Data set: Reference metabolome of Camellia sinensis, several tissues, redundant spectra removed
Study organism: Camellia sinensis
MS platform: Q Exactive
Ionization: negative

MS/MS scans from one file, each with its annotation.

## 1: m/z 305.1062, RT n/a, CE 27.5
79.957 : 8.6
96.960 : 100.0 "HO4S-"
246.017 : 5.0
261.041 : 2.2
305.106 : 80.9 "precursor"
Result: C13H21O6S-; most likely C13H22O6S as [M-H]-. No structure assigned. Confidence 0.98.

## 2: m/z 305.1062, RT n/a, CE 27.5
79.957 : 2.9
96.960 : 100.0 "HO4S-"
305.106 : 61.6 "precursor"
Result: C13H21O6S-; most likely C13H22O6S as [M-H]-. No structure assigned. Confidence 0.98.

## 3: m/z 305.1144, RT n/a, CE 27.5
59.014 : 15.9 "C2H3O2-"
71.014 : 8.8 "C3H3O2-"
82.030 : 3.1
85.030 : 2.7
89.024 : 9.9 "C3H5O3-"
96.046 : 4.8 "C5H6NO-"
101.024 : 6.2 "C4H5O3-"
113.025 : 3.4
119.035 : 4.1 "C4H7O4-"
122.037 : 3.9
125.024 : 3.3
138.056 : 100.0 "C7H8NO2-"
139.060 : 3.3
233.093 : 4.5 "C12H13N2O3- (C3H4O2 lost)"
261.124 : 10.8
287.104 : 2.2
305.116 : 24.0 "precursor"
Result: C15H17N2O5-; most likely C15H18N2O5 as [M-H]-. No structure assigned. Confidence 0.96.

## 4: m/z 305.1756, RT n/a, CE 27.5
59.014 : 12.9 "C2H3O2-"
71.050 : 36.1 "C4H7O-"
95.050 : 15.6 "C6H7O-"
109.066 : 13.5 "C7H9O-"
121.065 : 5.8 "C8H9O-"
122.037 : 2.9
135.082 : 5.2 "C9H11O-"
141.017 : 2.8
147.082 : 3.5 "C10H11O-"
165.092 : 10.2 "C10H13O2-"
189.128 : 13.5 "C13H17O-"
205.159 : 7.6
233.119 : 7.4 "C14H17O3- (C4H8O lost)"
243.175 : 8.9
249.149 : 11.5 "C15H21O3- (C3H4O lost)"
287.165 : 73.5 "C18H23O3- (H2O lost)"
288.168 : 8.8
305.176 : 100.0 "precursor"
Result: C18H25O4-; most likely C18H26O4 as [M-H]-. No structure assigned. Confidence 0.99.
Possible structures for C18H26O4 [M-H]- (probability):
  CCC(O)C=CC1C(=O)C=CC1CC=CCCCCC(=O)O: 0.09
  CCC(=O)C=CC1=C(CCCCCCCC(=O)O)C(=O)CC1 (in silico): 0.05
  something else: 0.86

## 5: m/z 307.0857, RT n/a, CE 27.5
71.014 : 28.5 "C3H3O2-"
79.957 : 10.1
80.965 : 10.8 "HO3S-"
94.981 : 11.4 "CH3O3S-"
96.960 : 2.8
122.976 : 100.0 "C2H3O4S-"
150.971 : 13.2 "C3H3O5S-"
155.108 : 9.0 "C9H15O2-"
307.086 : 20.0 "precursor"
Result: Formula C12H20O7S ([M-H]-), rings plus double bonds: 3. No structure assigned.

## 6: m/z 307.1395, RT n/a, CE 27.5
57.034 : 2.2
59.014 : 100.0 "C2H3O2-"
71.014 : 10.0 "C3H3O2-"
79.958 : 2.8
85.029 : 10.9 "C4H5O2-"
89.024 : 7.1 "C3H5O3-"
96.960 : 29.8
101.024 : 7.0 "C4H5O3-"
111.009 : 3.9
113.025 : 2.8
119.035 : 2.2
127.077 : 2.0
129.019 : 5.8 "C5H5O4-"
145.087 : 7.3 "C7H13O3-"
205.035 : 2.4
307.141 : 20.1 "precursor"
Result: C13H23O8-; most likely C13H24O8 as [M-H]-. No structure assigned. Likely class: Fatty Acyls. Confidence 0.98.

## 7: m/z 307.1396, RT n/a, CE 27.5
57.034 : 5.5 "C3H5O-"
59.014 : 100.0 "C2H3O2-"
71.014 : 6.5 "C3H3O2-"
73.012 : 6.5
83.014 : 3.5
85.029 : 30.0 "C4H5O2-"
96.960 : 8.4
101.024 : 3.4
101.061 : 4.8 "C5H9O2-"
109.029 : 4.1 "C6H5O2-"
111.009 : 11.7 "C5H3O3-"
129.019 : 16.6 "C5H5O4-"
135.045 : 2.4
138.056 : 2.6
161.046 : 2.9
205.035 : 7.4
Result: C13H23O8-; most likely C13H24O8 as [M-H]-. No structure assigned. Likely class: Fatty Acyls. Confidence 0.96.

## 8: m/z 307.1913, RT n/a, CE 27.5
59.014 : 13.3 "C2H3O2-"
81.035 : 7.2 "C5H5O-"
83.014 : 13.0 "C4H3O2-"
97.066 : 12.1 "C6H9O-"
123.045 : 11.6 "C7H7O2-"
123.082 : 7.7 "C8H11O-"
125.097 : 25.7 "C8H13O-"
137.097 : 15.4 "C9H13O-"
163.113 : 25.9 "C11H15O-"
185.118 : 27.6 "C10H17O3-"
191.144 : 27.3 "C13H19O-"
207.102 : 15.3 "C12H15O3-"
209.118 : 60.9 "C12H17O3- (C6H10O lost)"
225.113 : 13.3 "C12H17O4- (C6H10 lost)"
245.191 : 53.7 "C17H25O- (CH2O3 lost)"
289.181 : 100.0 "C18H25O3- (H2O lost)"
290.183 : 10.6
307.191 : 53.2 "precursor"
Result: The ion is C18H27O4-. Confidence 1.00.

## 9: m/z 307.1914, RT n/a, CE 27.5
57.035 : 21.1 "C3H5O-"
59.014 : 32.0 "C2H3O2-"
71.014 : 31.0 "C3H3O2-"
79.957 : 67.8
80.965 : 16.8
97.066 : 26.3 "C6H9O-"
111.082 : 14.9 "C7H11O-"
151.113 : 34.9 "C10H15O-"
165.128 : 36.7 "C11H17O-"
179.108 : 14.2 "C11H15O2-"
181.123 : 38.2 "C11H17O2-"
185.118 : 15.6 "C10H17O3-"
191.108 : 23.2 "C12H15O2-"
209.118 : 100.0 "C12H17O3- (C6H10O lost)"
245.191 : 33.6 "C17H25O- (CH2O3 lost)"
263.201 : 15.2 "C17H27O2- (CO2 lost)"
289.182 : 49.9 "C18H25O3- (H2O lost)"
307.191 : 69.0 "precursor"
Result: The ion is C18H27O4-. Confidence 1.00.

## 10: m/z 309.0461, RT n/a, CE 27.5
59.014 : 42.5 "C2H3O2-"
71.014 : 22.5 "C3H3O2-"
72.993 : 2.0
73.029 : 42.0 "C3H5O2-"
75.009 : 2.0
85.029 : 4.5 "C4H5O2-"
87.009 : 2.7
89.024 : 26.1 "C3H5O3-"
99.009 : 6.9 "C4H3O3-"
101.024 : 15.9 "C4H5O3-"
113.024 : 10.5 "C5H5O3-"
117.019 : 100.0 "C4H5O4-"
118.023 : 2.4
119.035 : 11.5 "C4H7O4-"
129.056 : 4.3 "C6H9O3-"
147.066 : 4.3 "C6H11O4-"
179.056 : 2.3
Result: C10H13O11-; most likely C10H14O11 as [M-H]-. No structure assigned. Confidence 0.75.

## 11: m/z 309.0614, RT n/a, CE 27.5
67.019 : 4.3 "C4H3O-"
72.993 : 3.7
83.014 : 3.2
85.029 : 12.1 "C4H5O2-"
96.960 : 2.8
111.009 : 100.0 "C5H3O3-"
112.012 : 2.7
129.020 : 2.6
154.999 : 13.2
173.009 : 30.6 "C6H5O6-"
Result: C14H13O8-; most likely C14H14O8 as [M-H]-. No structure assigned. Likely class: Carboxylic acids and derivatives. Confidence 1.00.
Possible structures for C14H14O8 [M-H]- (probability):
  O=C(O)CC(C(=O)O)C(OC(=O)Cc1ccccc1)C(=O)O (in silico): 0.09
  2-(2-phenylacetyl)oxypropane-1,2,3-tricarboxylic acid, O=C(O)CC(CC(=O)O)(OC(=O)Cc1ccccc1)C(=O)O: 0.05
  O=C(Cc1ccccc1)OC(=O)CC(C(=O)O)C(O)C(=O)O (in silico): 0.03
  something else: 0.83

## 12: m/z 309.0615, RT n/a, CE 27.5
59.014 : 2.1
67.019 : 3.5
72.993 : 3.3
83.014 : 2.8
85.029 : 12.2 "C4H5O2-"
96.960 : 8.1
101.025 : 2.3
111.009 : 100.0 "C5H3O3-"
112.012 : 2.6
129.019 : 3.3
154.999 : 14.1
173.009 : 27.5 "C6H5O6-"
175.025 : 3.1
Result: C14H13O8-; most likely C14H14O8 as [M-H]-. No structure assigned. Confidence 1.00.
Possible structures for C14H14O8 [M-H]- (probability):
  O=C(O)CC(C(=O)O)C(OC(=O)Cc1ccccc1)C(=O)O (in silico): 0.09
  2-(2-phenylacetyl)oxypropane-1,2,3-tricarboxylic acid, O=C(O)CC(CC(=O)O)(OC(=O)Cc1ccccc1)C(=O)O: 0.05
  O=C(Cc1ccccc1)OC(=O)CC(C(=O)O)C(O)C(=O)O (in silico): 0.03
  something else: 0.83

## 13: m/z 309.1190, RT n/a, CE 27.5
58.006 : 2.2
59.014 : 71.8 "C2H3O2-"
71.014 : 34.5 "C3H3O2-"
72.993 : 4.5 "C2HO3-"
73.029 : 4.0 "C3H5O2-"
83.014 : 2.0 "C4H3O2-"
85.029 : 7.9 "C4H5O2-"
87.009 : 2.8 "C3H3O3-"
89.024 : 34.0 "C3H5O3-"
101.024 : 23.9 "C4H5O3-"
101.061 : 4.4
113.024 : 12.1 "C5H5O3-"
117.019 : 4.6
119.035 : 14.7 "C4H7O4-"
129.056 : 15.6 "C6H9O3-"
147.066 : 12.8 "C6H11O4-"
179.056 : 2.5 "C6H11O6-"
309.119 : 100.0 "precursor"
Result: Level 3: related to the [M-H]- ion of Trehalose, OCC1OC(OC2OC(CO)C(O)C(O)C2O)C(O)C(O)C1O, with -O2 (-31.9898 Da). That gives C12H22O9 ([M-H]-). Probably two oxygens fewer; the site is not known.

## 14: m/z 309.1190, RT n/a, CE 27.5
58.006 : 2.2
59.014 : 73.2 "C2H3O2-"
71.014 : 39.2 "C3H3O2-"
72.993 : 3.6 "C2HO3-"
83.014 : 1.5
85.029 : 8.4 "C4H5O2-"
87.009 : 2.8
89.024 : 42.5 "C3H5O3-"
95.014 : 3.4 "C5H3O2-"
101.024 : 21.6 "C4H5O3-"
113.024 : 14.7 "C5H5O3-"
119.035 : 17.9 "C4H7O4-"
129.056 : 6.2 "C6H9O3-"
143.034 : 2.2
147.066 : 2.4
161.045 : 2.0
179.056 : 2.5
309.119 : 100.0 "precursor"
Result: C12H21O9-; most likely C12H22O9 as [M-H]-. No structure assigned. Confidence 0.99.

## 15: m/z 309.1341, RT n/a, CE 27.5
59.014 : 100.0 "C2H3O2-"
161.133 : 8.8 "C12H17-"
205.123 : 32.8 "C13H17O2-"
223.134 : 2.0
249.113 : 3.3
Result: C16H21O6-; most likely C16H22O6 as [M-H]-. No structure assigned. Confidence 0.99.

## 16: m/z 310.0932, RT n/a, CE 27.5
59.014 : 52.7 "C2H3O2-"
71.014 : 33.9 "C3H3O2-"
85.029 : 10.3 "C4H5O2-"
89.024 : 23.5 "C3H5O3-"
101.024 : 17.5 "C4H5O3-"
113.024 : 11.0 "C5H5O3-"
120.045 : 7.7 "C7H6NO-"
132.046 : 14.8 "C8H6NO-"
146.025 : 61.7
147.033 : 54.8 "C8H5NO2-•"
148.041 : 12.6 "C8H6NO2-"
160.040 : 80.3 "C9H6NO2-"
162.056 : 7.9 "C9H8NO2-"
172.040 : 9.2 "C10H6NO2-"
174.056 : 14.4 "C10H8NO2-"
179.022 : 8.5 "C8H5NO4-•"
202.051 : 24.7 "C11H8NO3-"
310.093 : 100.0 "precursor"
Result: C14H16NO7-; most likely C14H17NO7 as [M-H]-. No structure assigned. Confidence 1.00.

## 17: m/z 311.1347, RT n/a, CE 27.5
59.014 : 100.0 "C2H3O2-"
71.014 : 12.4 "C3H3O2-"
71.069 : 2.0
73.030 : 2.7
85.029 : 3.9
89.024 : 4.9 "C3H5O3-"
101.024 : 7.9 "C4H5O3-"
113.024 : 6.0 "C5H5O3-"
161.046 : 11.1 "C6H9O5-"
251.113 : 23.2 "C10H19O7- (C2H4O2 lost)"
Result: The ion is C12H23O9-. Confidence 1.00.

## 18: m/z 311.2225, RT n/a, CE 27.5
59.014 : 20.8 "C2H3O2-"
71.014 : 2.4 "C3H3O2-"
99.081 : 2.8 "C6H11O-"
101.024 : 2.0 "C4H5O3-"
113.097 : 3.4 "C7H13O-"
129.092 : 7.0 "C7H13O2-"
139.112 : 3.0 "C9H15O-"
169.124 : 2.3 "C10H17O2-"
171.103 : 12.1 "C9H15O3-"
181.123 : 4.2 "C11H17O2-"
185.118 : 2.2
197.118 : 8.5 "C11H17O3-"
199.134 : 3.8 "C11H19O3-"
211.134 : 17.7 "C12H19O3-"
251.113 : 4.9
275.202 : 2.7 "C18H27O2- (2 H2O lost)"
293.213 : 14.2 "C18H29O3- (H2O lost)"
311.222 : 100.0 "precursor"
Result: C18H31O4-; most likely C18H32O4 as [M-H]-. No structure assigned. Confidence 0.97.
Possible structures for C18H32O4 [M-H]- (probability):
  CCCCCC1OC1CC1OC1CCCCCCCC(=O)O: 0.16
  something else: 0.84

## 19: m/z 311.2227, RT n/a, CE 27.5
59.014 : 21.4 "C2H3O2-"
85.029 : 2.0 "C4H5O2-"
99.081 : 2.7 "C6H11O-"
101.024 : 2.6 "C4H5O3-"
113.097 : 3.8 "C7H13O-"
129.092 : 6.7 "C7H13O2-"
169.123 : 2.6 "C10H17O2-"
171.102 : 2.2
181.123 : 4.6 "C11H17O2-"
183.139 : 2.7 "C11H19O2-"
193.123 : 3.4 "C12H17O2-"
197.118 : 13.5 "C11H17O3-"
199.133 : 5.7
211.134 : 21.4 "C12H19O3-"
251.113 : 5.5
275.201 : 2.1 "C18H27O2- (2 H2O lost)"
293.212 : 21.2 "C18H29O3- (H2O lost)"
311.223 : 100.0 "precursor"
Result: C18H31O4-; most likely C18H32O4 as [M-H]-. No structure assigned. Confidence 0.96.
Possible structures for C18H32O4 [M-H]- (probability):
  CCCCCC1OC1CC1OC1CCCCCCCC(=O)O: 0.16
  something else: 0.84

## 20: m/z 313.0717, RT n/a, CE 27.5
121.029 : 100.0 "C7H5O2-"
122.033 : 3.2
181.066 : 4.9 "C13H9O-"
225.055 : 6.2 "C14H9O3- (C3H4O3 lost)"
313.071 : 17.9 "precursor"
Result: C17H13O6-; most likely C17H14O6 as [M-H]-. No structure assigned. Confidence 0.98.

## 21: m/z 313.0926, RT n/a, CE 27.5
59.014 : 31.0 "C2H3O2-"
71.014 : 51.2 "C3H3O2-"
73.029 : 11.4 "C3H5O2-"
83.014 : 9.2 "C4H3O2-"
85.029 : 26.5 "C4H5O2-"
93.035 : 29.8 "C6H5O-"
99.009 : 8.9 "C4H3O3-"
101.024 : 34.4 "C4H5O3-"
107.050 : 16.5 "C7H7O-"
108.022 : 19.3 "C6H4O2-•"
109.029 : 14.1 "C6H5O2-"
113.024 : 24.0 "C5H5O3-"
123.045 : 10.5 "C7H7O2-"
149.024 : 11.8 "C8H5O3-"
151.040 : 51.5 "C8H7O3-"
161.046 : 21.3 "C6H9O5-"
253.093 : 9.5
313.092 : 100.0 "precursor"
Result: The ion is C14H17O8-. Confidence 1.00.

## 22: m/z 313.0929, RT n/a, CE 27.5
59.014 : 9.9 "C2H3O2-"
71.014 : 9.2 "C3H3O2-"
85.030 : 2.8 "C4H5O2-"
89.024 : 6.3
101.024 : 5.3 "C4H5O3-"
107.050 : 16.8 "C7H7O-"
109.030 : 3.1 "C6H5O2-"
113.024 : 3.5 "C5H5O3-"
119.035 : 2.9
151.040 : 100.0 "C8H7O3-"
152.043 : 4.5
161.046 : 2.9
169.014 : 2.4
313.093 : 11.9 "precursor"
Result: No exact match. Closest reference: 2-(hydroxymethyl)-6-(3-hydroxy-5-methylphenoxy)oxane-3,4,5-triol, Cc1cc(O)cc(OC2OC(CO)C(O)C(O)C2O)c1 ([M-H]- 285.0980), shifted by +27.9949 (+CO). So [M-H]- of C14H18O8. The scaffold is a hypothesis.

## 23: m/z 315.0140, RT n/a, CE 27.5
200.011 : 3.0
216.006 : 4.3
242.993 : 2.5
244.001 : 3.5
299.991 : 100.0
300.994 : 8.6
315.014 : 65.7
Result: The ion is C15H7O8-. Confidence 1.00.

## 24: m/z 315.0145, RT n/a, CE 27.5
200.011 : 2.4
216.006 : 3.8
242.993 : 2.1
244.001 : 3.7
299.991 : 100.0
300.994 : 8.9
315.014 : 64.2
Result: The ion is C15H7O8-. Confidence 1.00.

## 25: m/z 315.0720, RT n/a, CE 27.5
83.014 : 3.8 "C4H3O2-"
109.029 : 2.3 "C6H5O2-"
123.009 : 3.2
123.045 : 2.6
125.024 : 4.8 "C6H5O3-"
135.045 : 2.2
138.032 : 2.3
151.004 : 14.5
152.012 : 3.4
153.019 : 100.0 "C7H5O4-"
153.055 : 8.5
154.023 : 4.2
315.072 : 19.9 "precursor"
Result: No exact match. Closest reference: garcimangosone D, O=C(c1ccccc1)c1c(O)cc(O)cc1OC1OC(CO)C(O)C(O)C1O ([M-H]- 391.1035), shifted by -76.0313 (-C6H4). So [M-H]- of C13H16O9. The formula is firmer than the structure.

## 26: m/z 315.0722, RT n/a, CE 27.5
59.014 : 7.0 "C2H3O2-"
71.014 : 3.5
85.029 : 2.5
108.022 : 100.0 "C6H4O2-•"
109.030 : 31.2 "C6H5O2-"
117.056 : 15.5 "C5H9O3-"
123.045 : 6.9 "C7H7O2-"
136.040 : 2.0
152.011 : 67.1 "C7H4O4-•"
153.019 : 32.4 "C7H5O4-"
153.055 : 8.0 "C8H9O3-"
165.019 : 2.2
315.072 : 81.7 "precursor"
Result: C13H15O9-; most likely C13H16O9 as [M-H]-. No structure assigned. Likely class: Organooxygen compounds. Confidence 0.98.
Possible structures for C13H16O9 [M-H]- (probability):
  gentisic acid 5-O-beta-glucoside, O=C(O)c1cc(OC2OC(CO)C(O)C(O)C2O)ccc1O: 0.15
  Protocatechuic acid 4-O-beta-glucoside, O=C(O)c1ccc(OC2OC(CO)C(O)C(O)C2O)c(O)c1: 0.04
  2,3-dihydroxybenzoic acid 3-O-glucoside, O=C(O)c1cccc(OC2OC(CO)C(O)C(O)C2O)c1O: 0.03
  2,5-dihydroxybenzoic acid 2-O-glucoside, O=C(O)c1cc(O)ccc1OC1OC(CO)C(O)C(O)C1O: 0.03
  something else: 0.75

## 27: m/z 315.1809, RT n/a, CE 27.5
59.014 : 2.1
95.050 : 31.8 "C6H7O-"
97.066 : 96.9 "C6H9O-"
98.069 : 3.6
115.076 : 9.3 "C6H11O2-"
139.113 : 3.1
141.056 : 2.1
159.066 : 18.0 "C7H11O4-"
173.118 : 49.5 "C9H17O3-"
174.121 : 2.1
201.113 : 2.3
253.180 : 4.0
297.170 : 9.8 "C16H25O5- (H2O lost)"
299.991 : 12.1
315.181 : 100.0 "precursor"
Result: C16H27O6-; most likely C16H28O6 as [M-H]-. No structure assigned. Confidence 1.00.
Possible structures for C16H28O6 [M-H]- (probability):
  O=C(O)CCCCCCCCOC(=O)CCCCCC(=O)O (in silico): 0.15
  CC(CCO)CC1(O)OC(=O)CCCCCCCCC(=O)O1: 0.05
  something else: 0.80

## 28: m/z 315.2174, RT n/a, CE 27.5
57.034 : 3.3
59.014 : 6.1 "C2H3O2-"
97.066 : 13.5 "C6H9O-"
113.097 : 9.1 "C7H13O-"
123.082 : 7.1 "C8H11O-"
125.097 : 79.5 "C8H13O-"
126.100 : 3.1
141.092 : 2.0
155.108 : 2.6
159.103 : 90.8 "C8H15O3-"
160.106 : 5.3
169.086 : 2.0
173.118 : 54.0 "C9H17O3-"
187.097 : 3.2
254.856 : 1.9
299.992 : 7.3
315.217 : 100.0 "precursor"
Result: C17H31O5-; most likely C17H32O5 as [M-H]-. No structure assigned. Confidence 1.00.

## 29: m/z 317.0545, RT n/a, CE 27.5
71.014 : 4.4 "C3H3O2-"
78.986 : 3.5 "CH3O2S-"
79.957 : 4.3
80.965 : 43.7 "HO3S-"
85.029 : 2.3 "C4H5O2-"
87.009 : 1.9 "C3H3O3-"
94.981 : 9.6 "CH3O3S-"
101.024 : 2.1 "C4H5O3-"
106.981 : 2.7 "C2H3O3S-"
122.976 : 2.2 "C2H3O4S-"
125.024 : 2.4 "C6H5O3-"
134.976 : 3.2 "C3H3O4S-"
148.991 : 4.0 "C4H5O4S-"
152.986 : 5.1 "C3H5O5S-"
164.986 : 8.3 "C4H5O5S-"
206.997 : 2.2 "C6H7O6S-"
225.007 : 14.1 "C6H9O7S- (C3H8O3 lost)"
317.054 : 100.0 "precursor"
Result: C9H17O10S-; most likely C9H18O10S as [M-H]-. No structure assigned. Confidence 0.96.
Possible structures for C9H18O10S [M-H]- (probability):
  O=S(=O)(O)CC1OC(OCC(O)CO)C(O)C(O)C1O: 0.44
  O=S(=O)(O)CC1OC(OC(CO)CO)C(O)C(O)C1O: 0.19
  something else: 0.37
